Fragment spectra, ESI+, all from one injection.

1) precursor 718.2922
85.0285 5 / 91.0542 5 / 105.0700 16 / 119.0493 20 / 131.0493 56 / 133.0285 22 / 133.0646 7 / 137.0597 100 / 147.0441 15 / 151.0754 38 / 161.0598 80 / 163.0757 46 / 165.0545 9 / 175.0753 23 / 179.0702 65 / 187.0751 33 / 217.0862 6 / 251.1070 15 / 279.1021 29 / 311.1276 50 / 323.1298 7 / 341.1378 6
Likely formula C32H44O17 ([M+NH4]+, ion C32H48NO17+). Confidence 0.98. It comes off at 119 s.
Chance of each structure for C32H44O17 [M+NH4]+: COc1cc(C=CCOC2OC(CO)C(O)C(O)C2O)ccc1OC(CO)C(O)c1ccc(OC2OC(CO)C(O)C(O)C2O)c(OC)c1 14%; COc1cc(C=CCO)ccc1OC(CO)C(OC1OC(CO)C(O)C(O)C1O)c1ccc(OC2OC(CO)C(O)C(O)C2O)c(OC)c1 (in silico) 3%; other 83%
Annotated peaks: 85.0285: C4H5O2+; 91.0542: C7H7+; 105.0700: C8H9+; 119.0493: C8H7O+; 131.0493: C9H7O+; 133.0285: C8H5O2+; 133.0646: C9H9O+; 137.0597: C8H9O2+; 147.0441: C9H7O2+; 151.0754: C9H11O2+; 161.0598: C10H9O2+; 163.0757: C10H11O2+; 165.0545: C9H9O3+; 175.0753: C11H11O2+; 179.0702: C10H11O3+; 187.0751: C12H11O2+; 217.0862: C13H13O3+; 251.1070: C17H15O2+; 279.1021: C18H15O3+; 311.1276: C19H19O4+; 341.1378: C20H21O5+

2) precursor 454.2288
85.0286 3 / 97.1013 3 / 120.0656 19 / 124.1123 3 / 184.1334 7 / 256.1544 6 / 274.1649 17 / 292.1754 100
The ion is C19H36NO11+. Confidence 0.93. It comes off at 129 s.
Annotated peaks: 120.0656: C4H10NO3+; 184.1334: C10H18NO2+; 256.1544: C13H22NO4+; 274.1649: C13H24NO5+; 292.1754: C13H26NO6+

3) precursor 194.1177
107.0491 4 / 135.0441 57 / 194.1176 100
The ion is C11H16NO2+. Confidence 0.99. It comes off at 127 s.
Annotated peaks: 107.0491: C7H7O+ (C4H9NO lost); 135.0441: C8H7O2+ (C3H9N lost); 194.1176: precursor

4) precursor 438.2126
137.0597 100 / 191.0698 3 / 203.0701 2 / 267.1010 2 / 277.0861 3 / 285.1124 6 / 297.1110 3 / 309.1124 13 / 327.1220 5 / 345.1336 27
Likely formula C22H28O8 ([M+NH4]+, ion C22H32NO8+). Confidence 0.95. It comes off at 125 s.
Annotated peaks: 137.0597: C8H9O2+; 309.1124: C19H17O4+; 327.1220: C19H19O5+; 345.1336: C19H21O6+ (C3H11NO2 lost)

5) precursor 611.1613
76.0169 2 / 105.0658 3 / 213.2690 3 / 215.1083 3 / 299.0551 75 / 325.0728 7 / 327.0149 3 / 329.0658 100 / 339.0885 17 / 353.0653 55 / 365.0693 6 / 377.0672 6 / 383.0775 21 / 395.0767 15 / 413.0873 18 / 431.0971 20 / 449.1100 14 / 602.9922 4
The ion is C27H31O16+. Class: Flavonoids. Confidence 1.00. It comes off at 132 s.
Annotated peaks: 299.0551: C16H11O6+; 329.0658: C17H13O7+; 353.0653: C19H13O7+; 383.0775: C20H15O8+; 413.0873: C21H17O9+; 431.0971: C21H19O10+

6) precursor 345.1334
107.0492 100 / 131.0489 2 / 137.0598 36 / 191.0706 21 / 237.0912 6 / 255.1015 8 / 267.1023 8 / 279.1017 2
The ion is C19H21O6+. Confidence 0.93. It comes off at 119 s.
Annotated peaks: 107.0492: C7H7O+; 137.0598: C8H9O2+; 191.0706: C11H11O3+; 237.0912: C16H13O2+; 255.1015: C16H15O3+ (C3H6O3 lost); 267.1023: C17H15O3+ (C2H6O3 lost)

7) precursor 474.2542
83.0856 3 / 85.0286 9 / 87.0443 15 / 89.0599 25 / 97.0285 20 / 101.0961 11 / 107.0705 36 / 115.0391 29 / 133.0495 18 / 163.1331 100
Likely formula C19H36O12 ([M+NH4]+, ion C19H40NO12+). Class: Organooxygen compounds. Confidence 1.00. It comes off at 131 s.
Annotated peaks: 85.0286: C4H5O2+; 87.0443: C4H7O2+; 89.0599: C4H9O2+; 97.0285: C5H5O2+; 101.0961: C6H13O+; 107.0705: C4H11O3+; 115.0391: C5H7O3+; 133.0495: C5H9O4+; 163.1331: C8H19O3+

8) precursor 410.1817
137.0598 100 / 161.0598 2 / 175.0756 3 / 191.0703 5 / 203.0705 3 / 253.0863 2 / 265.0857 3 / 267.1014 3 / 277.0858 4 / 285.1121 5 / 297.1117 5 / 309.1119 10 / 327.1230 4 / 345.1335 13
Likely formula C20H24O8 ([M+NH4]+, ion C20H28NO8+). Confidence 0.95. It comes off at 125 s.
Chance of each structure for C20H24O8 [M+NH4]+: Massoniresinol, COc1cc(CC2(O)COC(c3ccc(O)c(OC)c3)C2(O)CO)ccc1O 9%; COc1cc(C2Oc3c(OC)cc(C(O)C(O)CO)cc3C2CO)ccc1O 6%; other 85%
Annotated peaks: 137.0598: C8H9O2+; 191.0703: C11H11O3+; 285.1121: C17H17O4+; 297.1117: C18H17O4+; 309.1119: C19H17O4+; 345.1335: C19H21O6+ (CH7NO2 lost)

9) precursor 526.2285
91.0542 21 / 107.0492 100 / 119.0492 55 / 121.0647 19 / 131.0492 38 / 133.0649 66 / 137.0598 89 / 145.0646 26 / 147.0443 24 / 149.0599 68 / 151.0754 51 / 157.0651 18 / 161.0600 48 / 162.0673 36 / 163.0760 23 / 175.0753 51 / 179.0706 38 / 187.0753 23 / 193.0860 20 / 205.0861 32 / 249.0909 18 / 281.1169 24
Likely formula C25H32O11 ([M+NH4]+, ion C25H36NO11+). Confidence 0.98. It comes off at 133 s.
Annotated peaks: 91.0542: C7H7+; 107.0492: C7H7O+; 119.0492: C8H7O+; 121.0647: C8H9O+; 131.0492: C9H7O+; 133.0649: C9H9O+; 137.0598: C8H9O2+; 145.0646: C10H9O+; 147.0443: C9H7O2+; 149.0599: C9H9O2+; 151.0754: C9H11O2+; 157.0651: C11H9O+; 161.0600: C10H9O2+; 162.0673: C10H10O2+•; 163.0760: C10H11O2+; 175.0753: C11H11O2+; 179.0706: C10H11O3+; 187.0753: C12H11O2+; 193.0860: C11H13O3+; 205.0861: C12H13O3+; 249.0909: C17H13O2+; 281.1169: C18H17O3+

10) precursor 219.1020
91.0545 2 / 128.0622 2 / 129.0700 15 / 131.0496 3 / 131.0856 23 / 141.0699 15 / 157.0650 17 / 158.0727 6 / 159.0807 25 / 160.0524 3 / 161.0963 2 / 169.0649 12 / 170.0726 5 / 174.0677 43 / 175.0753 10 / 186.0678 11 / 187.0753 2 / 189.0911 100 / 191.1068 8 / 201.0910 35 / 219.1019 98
The ion is C13H15O3+. Confidence 1.00. It comes off at 124 s.
Annotated peaks: 129.0700: C10H9+ (C3H6O3 lost); 131.0856: C10H11+ (C3H4O3 lost); 141.0699: C11H9+ (C2H6O3 lost); 157.0650: C11H9O+ (C2H6O2 lost); 159.0807: C11H11O+ (C2H4O2 lost); 169.0649: C12H9O+ (CH6O2 lost); 174.0677: C11H10O2+•; 175.0753: C11H11O2+ (C2H4O lost); 186.0678: C12H10O2+•; 189.0911: C12H13O2+ (CH2O lost); 191.1068: C12H15O2+ (CO lost); 201.0910: C13H13O2+ (H2O lost); 219.1019: precursor

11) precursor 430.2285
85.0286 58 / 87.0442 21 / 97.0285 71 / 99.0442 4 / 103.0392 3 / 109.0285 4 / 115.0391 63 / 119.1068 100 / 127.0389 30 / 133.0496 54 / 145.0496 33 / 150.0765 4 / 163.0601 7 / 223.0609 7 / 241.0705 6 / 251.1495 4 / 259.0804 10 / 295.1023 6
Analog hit: 3-Hexenylvicianoside | CCC=CCCOC1OC(COC2OCC(O)C(O)C2O)C(O)C(O)C1O | [M+NH4]+ | delta +18.0106 | +H2O. (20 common, 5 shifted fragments) That gives C17H36NO11+. Treat the relationship as a lead only. It comes off at 119 s.
Annotated peaks: 85.0286: C4H5O2+; 87.0442: C4H7O2+; 97.0285: C5H5O2+; 99.0442: C5H7O2+; 103.0392: C4H7O3+; 109.0285: C6H5O2+; 115.0391: C5H7O3+; 119.1068: C6H15O2+; 127.0389: C6H7O3+; 133.0496: C5H9O4+; 145.0496: C6H9O4+; 150.0765: C5H12NO4+; 163.0601: C6H11O5+; 223.0609: C11H11O5+; 251.1495: C11H23O6+

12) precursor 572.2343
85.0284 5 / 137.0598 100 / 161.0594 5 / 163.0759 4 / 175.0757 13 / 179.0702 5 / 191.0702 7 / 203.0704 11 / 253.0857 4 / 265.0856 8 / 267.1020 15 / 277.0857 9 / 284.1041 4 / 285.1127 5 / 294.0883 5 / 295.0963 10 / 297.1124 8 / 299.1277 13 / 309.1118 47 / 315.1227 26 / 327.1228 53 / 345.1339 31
Likely formula C26H34O13 ([M+NH4]+, ion C26H38NO13+). Confidence 0.97. It comes off at 126 s.
Chance of each structure for C26H34O13 [M+NH4]+: COc1cc(C2OCC(O)(Cc3ccc(OC4OC(CO)C(O)C(O)C4O)c(OC)c3)C2(O)CO)ccc1O 6%; COc1cc(CC2(O)COC(c3ccc(OC4OC(CO)C(O)C(O)C4O)c(OC)c3)C2(O)CO)ccc1O 4%; other 90%
Annotated peaks: 85.0284: C4H5O2+; 137.0598: C8H9O2+; 161.0594: C10H9O2+; 163.0759: C10H11O2+; 175.0757: C11H11O2+; 179.0702: C10H11O3+; 191.0702: C11H11O3+; 203.0704: C12H11O3+; 253.0857: C16H13O3+; 265.0856: C17H13O3+; 267.1020: C17H15O3+; 277.0857: C18H13O3+; 285.1127: C17H17O4+; 295.0963: C18H15O4+; 297.1124: C18H17O4+; 299.1277: C18H19O4+; 309.1118: C19H17O4+; 315.1227: C18H19O5+; 345.1339: C19H21O6+

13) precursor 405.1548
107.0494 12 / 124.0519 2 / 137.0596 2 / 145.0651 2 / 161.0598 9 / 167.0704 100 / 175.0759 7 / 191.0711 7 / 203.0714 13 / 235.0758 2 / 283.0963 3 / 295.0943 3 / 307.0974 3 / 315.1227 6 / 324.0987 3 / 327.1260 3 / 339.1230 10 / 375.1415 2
The ion is C21H25O8+. Confidence 1.00. It comes off at 127 s.
Annotated peaks: 107.0494: C7H7O+; 161.0598: C10H9O2+; 167.0704: C9H11O3+; 175.0759: C11H11O2+; 191.0711: C11H11O3+; 203.0714: C12H11O3+; 315.1227: C18H19O5+ (C3H6O3 lost); 339.1230: C20H19O5+ (CH6O3 lost)

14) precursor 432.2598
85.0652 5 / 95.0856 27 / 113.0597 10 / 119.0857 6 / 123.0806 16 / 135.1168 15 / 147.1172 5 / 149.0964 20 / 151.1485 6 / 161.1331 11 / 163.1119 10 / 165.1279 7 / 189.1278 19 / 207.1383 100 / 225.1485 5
Likely formula C21H34O8 ([M+NH4]+, ion C21H38NO8+). Confidence 0.95. It comes off at 116 s.
Annotated peaks: 85.0652: C5H9O+; 95.0856: C7H11+; 113.0597: C6H9O2+; 119.0857: C9H11+; 123.0806: C8H11O+; 135.1168: C10H15+; 147.1172: C11H15+; 149.0964: C10H13O+; 151.1485: C11H19+; 161.1331: C12H17+; 163.1119: C11H15O+; 165.1279: C11H17O+; 189.1278: C13H17O+; 207.1383: C13H19O2+; 225.1485: C13H21O3+

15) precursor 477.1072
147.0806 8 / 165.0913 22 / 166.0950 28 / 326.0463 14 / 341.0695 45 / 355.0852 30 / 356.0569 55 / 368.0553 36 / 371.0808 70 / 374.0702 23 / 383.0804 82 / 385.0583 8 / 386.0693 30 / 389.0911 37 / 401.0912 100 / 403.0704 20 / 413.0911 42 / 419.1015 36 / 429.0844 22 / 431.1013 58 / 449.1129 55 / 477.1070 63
The ion is best explained as C18H15F2N8O6+. It comes off at 126 s.
Annotated peaks: 147.0806: C10H11O+; 165.0913: C10H13O2+; 374.0702: C16H10F2N5O4+; 386.0693: C17H10F2N5O4+ (CH5N3O2 lost); 401.0912: C16H11F2N8O3+ (C2H4O3 lost); 413.0911: C17H11F2N8O3+ (CH2O2 + H2O lost); 419.1015: C16H13F2N8O4+ (C2H2O2 lost); 429.0844: C17H12FN7O6+•; 431.1013: C17H13F2N8O4+ (CH2O2 lost); 449.1129: C17H15F2N8O5+ (CO lost); 477.1070: precursor

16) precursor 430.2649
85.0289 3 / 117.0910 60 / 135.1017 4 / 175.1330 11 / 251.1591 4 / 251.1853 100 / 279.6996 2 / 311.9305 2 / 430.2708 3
Likely formula C18H36O10 ([M+NH4]+, ion C18H40NO10+). Confidence 0.99. It comes off at 128 s.
Annotated peaks: 117.0910: C6H13O2+; 135.1017: C6H15O3+; 175.1330: C9H19O3+; 251.1853: C12H27O5+

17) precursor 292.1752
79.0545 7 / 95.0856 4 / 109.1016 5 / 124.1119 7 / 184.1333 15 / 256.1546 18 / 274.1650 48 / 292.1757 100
The ion is C13H26NO6+. Confidence 0.99. It comes off at 117 s.
Chance of each structure for C13H25NO6 [M+H]+: O=C(O)CCCCCCCC(=O)NC(CO)(CO)CO (in silico) 7%; O=C(O)CCCCCCCC(=O)NCC(O)C(O)CO (in silico) 3%; other 90%
Annotated peaks: 79.0545: C6H7+; 95.0856: C7H11+; 109.1016: C8H13+; 124.1119: C8H14N+; 184.1333: C10H18NO2+; 256.1546: C13H22NO4+ (2 H2O lost); 274.1650: C13H24NO5+ (H2O lost); 292.1757: precursor

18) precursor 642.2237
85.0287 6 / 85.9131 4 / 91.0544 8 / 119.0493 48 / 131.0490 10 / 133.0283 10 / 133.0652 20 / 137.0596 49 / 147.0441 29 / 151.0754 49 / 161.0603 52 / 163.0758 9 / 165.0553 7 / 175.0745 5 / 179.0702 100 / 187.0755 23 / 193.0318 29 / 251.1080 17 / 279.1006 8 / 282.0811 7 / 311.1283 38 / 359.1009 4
The ion is C29H40NO13S+. Confidence 0.92. It comes off at 120 s.
Annotated peaks: 85.0287: C4H5O2+; 91.0544: C7H7+; 119.0493: C8H7O+; 131.0490: C9H7O+; 133.0283: C8H5O2+; 133.0652: C9H9O+; 137.0596: C8H9O2+; 147.0441: C9H7O2+; 151.0754: C9H11O2+; 161.0603: C10H9O2+; 163.0758: C10H11O2+; 165.0553: C9H9O3+; 175.0745: C11H11O2+; 179.0702: C10H11O3+; 187.0755: C12H11O2+; 193.0318: C10H9O2S+; 311.1283: C19H19O4+; 359.1009: C12H23O10S+

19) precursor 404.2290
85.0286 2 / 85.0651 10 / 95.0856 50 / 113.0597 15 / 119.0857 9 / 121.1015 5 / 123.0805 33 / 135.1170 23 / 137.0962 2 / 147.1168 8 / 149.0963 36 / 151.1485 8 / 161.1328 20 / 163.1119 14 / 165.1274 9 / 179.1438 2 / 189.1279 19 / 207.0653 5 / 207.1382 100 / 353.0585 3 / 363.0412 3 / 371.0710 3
Likely formula C19H30O8 ([M+NH4]+, ion C19H34NO8+). Confidence 0.98. It comes off at 117 s.
Annotated peaks: 85.0651: C5H9O+; 95.0856: C7H11+; 113.0597: C6H9O2+; 119.0857: C9H11+; 121.1015: C9H13+; 123.0805: C8H11O+; 135.1170: C10H15+; 147.1168: C11H15+; 149.0963: C10H13O+; 151.1485: C11H19+; 161.1328: C12H17+; 163.1119: C11H15O+; 165.1274: C11H17O+; 189.1279: C13H17O+; 207.0653: C11H11O4+; 207.1382: C13H19O2+

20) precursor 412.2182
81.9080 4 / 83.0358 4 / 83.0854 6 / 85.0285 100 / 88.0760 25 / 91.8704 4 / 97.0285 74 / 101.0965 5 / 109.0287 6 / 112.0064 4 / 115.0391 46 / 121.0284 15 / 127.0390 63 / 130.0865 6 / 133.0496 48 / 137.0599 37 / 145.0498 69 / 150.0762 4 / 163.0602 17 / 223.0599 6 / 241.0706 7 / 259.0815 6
The ion is C17H34NO10+. Class: Fatty Acyls. Confidence 1.00. It comes off at 130 s.
Annotated peaks: 83.0854: C6H11+; 85.0285: C4H5O2+; 97.0285: C5H5O2+; 101.0965: C6H13O+; 109.0287: C6H5O2+; 115.0391: C5H7O3+; 121.0284: C7H5O2+; 127.0390: C6H7O3+; 133.0496: C5H9O4+; 137.0599: C8H9O2+; 145.0498: C6H9O4+; 150.0762: C5H12NO4+; 163.0602: C6H11O5+; 223.0599: C11H11O5+

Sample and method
Organism: Cucumis melo
Mass spectrometer: Q Exactive
Study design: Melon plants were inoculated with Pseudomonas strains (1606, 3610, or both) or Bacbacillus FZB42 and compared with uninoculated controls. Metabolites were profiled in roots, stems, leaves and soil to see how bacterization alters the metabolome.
Run details: material: stem 2; treatment: Pseudomonas 1606 and 3610 together
Dataset: bacterized plants
MassIVE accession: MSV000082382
